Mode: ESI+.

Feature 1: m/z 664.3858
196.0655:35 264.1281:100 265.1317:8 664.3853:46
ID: Not annotated. Elutes at 8.5 min.

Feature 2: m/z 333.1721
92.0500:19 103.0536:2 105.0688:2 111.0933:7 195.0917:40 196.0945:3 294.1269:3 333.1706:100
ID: Unknown. Elutes at 8.6 min.

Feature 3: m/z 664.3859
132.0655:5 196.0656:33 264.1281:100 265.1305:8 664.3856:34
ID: Unassigned. Elutes at 8.5 min.

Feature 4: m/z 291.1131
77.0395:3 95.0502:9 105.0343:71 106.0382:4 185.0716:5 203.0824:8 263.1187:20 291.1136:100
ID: C18H15N2O2+; most likely C18H14N2O2 as [M+H]+. No structure assigned. Elutes at 8.3 min.
Annotated peaks: 291.1136 C18H15N2O2+ precursor; 263.1187 C17H15N2O+ (loss of CO); 203.0824 C11H11N2O2+ (loss of C7H4); 185.0716 C11H9N2O+; 105.0343 C7H5O+; 95.0502 C6H7O+; 77.0395 C6H5+

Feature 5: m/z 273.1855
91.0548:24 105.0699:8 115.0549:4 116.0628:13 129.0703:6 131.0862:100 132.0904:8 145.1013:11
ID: Composition C18H25O2+; not identified further. Elutes at 8.7 min.
Annotated peaks: 145.1013 C11H13+; 131.0862 C10H11+; 129.0703 C10H9+; 116.0628 C9H8+•; 115.0549 C9H7+; 105.0699 C8H9+; 91.0548 C7H7+

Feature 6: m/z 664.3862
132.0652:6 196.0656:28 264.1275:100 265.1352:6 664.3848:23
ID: Unknown. Elutes at 8.6 min.

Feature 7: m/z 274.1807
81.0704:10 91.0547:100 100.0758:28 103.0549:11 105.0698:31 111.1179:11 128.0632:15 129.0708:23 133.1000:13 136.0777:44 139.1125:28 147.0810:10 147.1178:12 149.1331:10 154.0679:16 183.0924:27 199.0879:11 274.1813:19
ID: Composition C17H24NO2+; not identified further. Elutes at 8.5 min.
Annotated peaks: 274.1813 C17H24NO2+ precursor; 149.1331 C11H17+; 147.1178 C11H15+; 147.0810 C10H11O+; 139.1125 C9H15O+; 129.0708 C10H9+; 128.0632 C10H8+•; 111.1179 C8H15+; 105.0698 C8H9+; 103.0549 C8H7+; 100.0758 C5H10NO+; 91.0547 C7H7+; 81.0704 C6H9+

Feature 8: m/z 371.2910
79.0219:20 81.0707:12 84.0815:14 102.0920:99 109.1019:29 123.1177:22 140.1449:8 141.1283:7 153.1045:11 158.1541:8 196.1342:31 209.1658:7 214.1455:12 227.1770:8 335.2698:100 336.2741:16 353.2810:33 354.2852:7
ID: C20H39N2O4+; most likely C20H38N2O4 as [M+H]+. No structure assigned. Likely class: Carboxylic acids and derivatives. Elutes at 8.5 min.
Annotated peaks: 353.2810 C20H37N2O3+ (loss of H2O); 335.2698 C20H35N2O2+ (loss of 2 H2O); 227.1770 C12H23N2O2+; 214.1455 C11H20NO3+; 209.1658 C12H21N2O+; 196.1342 C11H18NO2+; 158.1541 C9H20NO+; 141.1283 C9H17O+; 140.1449 C9H18N+; 123.1177 C9H15+; 109.1019 C8H13+; 102.0920 C5H12NO+; 84.0815 C5H10N+; 81.0707 C6H9+

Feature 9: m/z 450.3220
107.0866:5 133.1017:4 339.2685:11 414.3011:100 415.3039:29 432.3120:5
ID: Glycoursodeoxycholic acid, CC(CCC(=O)NCC(=O)O)C1CCC2C3C(O)CC4CC(O)CCC4(C)C3CCC12C or a close isomer (C26H43NO5, [M+H]+). Likely class: Steroids and steroid derivatives. Elutes at 8.5 min.
Annotated peaks: 432.3120 C26H42NO4+ (loss of H2O); 414.3011 C26H40NO3+ (loss of 2 H2O); 339.2685 C24H35O+; 133.1017 C10H13+; 107.0866 C8H11+

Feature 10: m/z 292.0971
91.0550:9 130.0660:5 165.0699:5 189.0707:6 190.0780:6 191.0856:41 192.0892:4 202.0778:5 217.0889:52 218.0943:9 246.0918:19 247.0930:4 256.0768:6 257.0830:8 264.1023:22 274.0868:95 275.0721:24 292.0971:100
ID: C18H14NO3+; most likely C18H13NO3 as [M+H]+. No structure assigned. Elutes at 8.4 min.
Annotated peaks: 292.0971 C18H14NO3+ precursor; 275.0721 C18H11O3+ (loss of NH3); 274.0868 C18H12NO2+ (loss of H2O); 264.1023 C17H14NO2+ (loss of CO); 256.0768 C18H10NO+ (loss of 2 H2O); 246.0918 C17H12NO+ (loss of CH2O2); 217.0889 C16H11N+•; 191.0856 C15H11+; 189.0707 C15H9+; 165.0699 C13H9+; 130.0660 C9H8N+; 91.0550 C7H7+

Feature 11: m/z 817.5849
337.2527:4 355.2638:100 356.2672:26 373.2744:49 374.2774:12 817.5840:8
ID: Composition C48H81O10+; not identified further. Likely class: Steroids and steroid derivatives. Elutes at 8.3 min.
Possible structures for C24H40O5 [2M+H]+ (probability): 30% cholic acid, CC(CCC(=O)O)C1CCC2C3C(O)CC4CC(O)CCC4(C)C3CC(O)C12C; 70% none of these
Annotated peaks: 817.5840 C48H81O10+ precursor; 373.2744 C24H37O3+; 355.2638 C24H35O2+; 337.2527 C24H33O+

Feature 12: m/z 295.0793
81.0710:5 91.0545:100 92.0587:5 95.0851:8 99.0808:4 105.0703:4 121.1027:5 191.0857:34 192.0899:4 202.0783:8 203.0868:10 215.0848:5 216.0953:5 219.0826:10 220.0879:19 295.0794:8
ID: Composition C18H15O2S+; not identified further. Another ion of the same compound would help confirm this. Elutes at 8.6 min.
Annotated peaks: 295.0794 C18H15O2S+ precursor; 219.0826 C16H11O+ (loss of C2H4OS); 203.0868 C16H11+ (loss of C2H4O2S); 191.0857 C15H11+; 105.0703 C8H9+; 91.0545 C7H7+; 81.0710 C6H9+

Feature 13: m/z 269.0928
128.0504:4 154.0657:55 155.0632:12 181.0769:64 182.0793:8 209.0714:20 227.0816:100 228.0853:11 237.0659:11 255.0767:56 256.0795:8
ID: C15H13N2O3+; most likely C15H12N2O3 as [M+H]+. No structure assigned. Likely class: Harmala alkaloids. Elutes at 8.3 min.
Possible structures for C15H12N2O3 [M+H]+ (probability): 14% COC(=O)c1cc2c([nH]c3ccccc32)c(C(C)=O)n1; 9% COC(=O)c1cc2c([nH]c3ccccc32)c(C=CO)n1 (in silico); 6% COC(=O)c1nc(C=O)c2[nH]c3ccccc3c2c1C; 71% none of these
Annotated peaks: 255.0767 C14H11N2O3+ (loss of CH2); 237.0659 C14H9N2O2+ (loss of CH4O); 227.0816 C13H11N2O2+ (loss of C2H2O); 209.0714 C13H9N2O+ (loss of C2H4O2); 181.0769 C12H9N2+ (loss of C3H4O3); 154.0657 C11H8N+; 128.0504 C9H6N+

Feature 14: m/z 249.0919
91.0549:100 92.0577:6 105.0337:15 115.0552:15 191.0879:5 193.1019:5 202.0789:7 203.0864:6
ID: Composition C17H13O2+; not identified further. Elutes at 8.4 min.
Possible structures (probability): 10% 5-benzylidene-4-phenylfuran-2-one, O=C1C=C(c2ccccc2)C(=Cc2ccccc2)O1 as [M+H]+; 9% 5-phenyl-3-(phenylmethylene)furan-2(3H)-one, O=C1OC(c2ccccc2)=CC1=Cc1ccccc1 as [M+H]+; 5% 5-benzylidene-3-phenylfuran-2-one, O=C1OC(=Cc2ccccc2)C=C1c1ccccc1 as [M+H]+; 3% microperfuranone, O=C1OC(O)C(Cc2ccccc2)=C1c1ccccc1 as [M+H-H2O]+; 73% none of these
Annotated peaks: 203.0864 C16H11+ (loss of CH2O2); 193.1019 C15H13+ (loss of C2O2); 115.0552 C9H7+; 105.0337 C7H5O+; 91.0549 C7H7+

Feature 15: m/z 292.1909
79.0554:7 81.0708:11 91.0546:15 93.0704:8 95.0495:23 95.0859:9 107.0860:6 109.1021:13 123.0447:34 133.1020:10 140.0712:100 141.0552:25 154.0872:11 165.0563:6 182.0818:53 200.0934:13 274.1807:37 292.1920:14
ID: Ion formula probably C17H26NO3+. Elutes at 8.4 min.
Annotated peaks: 292.1920 C17H26NO3+ precursor; 274.1807 C17H24NO2+ (loss of H2O); 182.0818 C9H12NO3+; 165.0563 C9H9O3+; 154.0872 C8H12NO2+; 141.0552 C7H9O3+; 140.0712 C7H10NO2+; 133.1020 C10H13+; 123.0447 C7H7O2+; 109.1021 C8H13+; 107.0860 C8H11+; 95.0859 C7H11+; 95.0495 C6H7O+; 93.0704 C7H9+; 91.0546 C7H7+; 81.0708 C6H9+; 79.0554 C6H7+

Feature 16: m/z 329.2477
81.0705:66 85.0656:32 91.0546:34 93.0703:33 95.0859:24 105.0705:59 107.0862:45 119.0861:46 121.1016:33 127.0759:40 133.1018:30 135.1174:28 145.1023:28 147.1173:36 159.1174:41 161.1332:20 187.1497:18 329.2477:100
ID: Composition C22H33O2+; not identified further. Likely class: Steroids and steroid derivatives. Elutes at 8.7 min.
Annotated peaks: 329.2477 C22H33O2+ precursor; 187.1497 C14H19+; 161.1332 C12H17+; 159.1174 C12H15+; 147.1173 C11H15+; 145.1023 C11H13+; 135.1174 C10H15+; 133.1018 C10H13+; 127.0759 C7H11O2+; 121.1016 C9H13+; 119.0861 C9H11+; 107.0862 C8H11+; 105.0705 C8H9+; 95.0859 C7H11+; 93.0703 C7H9+; 91.0546 C7H7+; 85.0656 C5H9O+; 81.0705 C6H9+

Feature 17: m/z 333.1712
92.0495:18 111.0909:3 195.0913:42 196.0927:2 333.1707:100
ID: No annotation. Elutes at 8.6 min.

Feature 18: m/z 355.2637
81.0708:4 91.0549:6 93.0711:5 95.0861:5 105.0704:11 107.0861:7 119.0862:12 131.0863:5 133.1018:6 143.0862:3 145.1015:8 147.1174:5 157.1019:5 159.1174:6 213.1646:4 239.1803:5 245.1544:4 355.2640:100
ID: Composition C24H35O2+; not identified further. Likely class: Steroids and steroid derivatives. Elutes at 8.3 min.
Annotated peaks: 355.2640 C24H35O2+ precursor; 245.1544 C16H21O2+; 239.1803 C18H23+; 213.1646 C16H21+; 159.1174 C12H15+; 157.1019 C12H13+; 147.1174 C11H15+; 145.1015 C11H13+; 143.0862 C11H11+; 133.1018 C10H13+; 131.0863 C10H11+; 119.0862 C9H11+; 107.0861 C8H11+; 105.0704 C8H9+; 95.0861 C7H11+; 93.0711 C7H9+; 91.0549 C7H7+; 81.0708 C6H9+

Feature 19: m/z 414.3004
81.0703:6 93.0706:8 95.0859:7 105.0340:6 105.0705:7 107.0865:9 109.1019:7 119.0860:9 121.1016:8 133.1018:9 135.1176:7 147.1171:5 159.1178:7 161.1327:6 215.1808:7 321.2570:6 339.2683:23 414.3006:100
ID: Composition C26H40NO3+; not identified further. Likely class: Steroids and steroid derivatives. Possibly formed in the source. Elutes at 8.5 min.
Annotated peaks: 414.3006 C26H40NO3+ precursor; 339.2683 C24H35O+ (loss of C2H5NO2); 215.1808 C16H23+; 161.1327 C12H17+; 159.1178 C12H15+; 147.1171 C11H15+; 135.1176 C10H15+; 133.1018 C10H13+; 121.1016 C9H13+; 119.0860 C9H11+; 109.1019 C8H13+; 107.0865 C8H11+; 105.0705 C8H9+; 105.0340 C7H5O+; 95.0859 C7H11+; 93.0706 C7H9+; 81.0703 C6H9+

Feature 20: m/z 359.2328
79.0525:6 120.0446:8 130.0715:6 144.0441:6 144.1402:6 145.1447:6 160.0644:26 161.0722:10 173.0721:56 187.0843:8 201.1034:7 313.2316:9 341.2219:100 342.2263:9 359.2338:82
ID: No annotation. Elutes at 8.7 min.

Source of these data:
Source: Streptomyces sp. BRA-346
Acquired on: ESI-qQTOF Impact II
Run details: treatment: ampicillin; medium: A1 medium; dose: 100 ug/ml
Dataset: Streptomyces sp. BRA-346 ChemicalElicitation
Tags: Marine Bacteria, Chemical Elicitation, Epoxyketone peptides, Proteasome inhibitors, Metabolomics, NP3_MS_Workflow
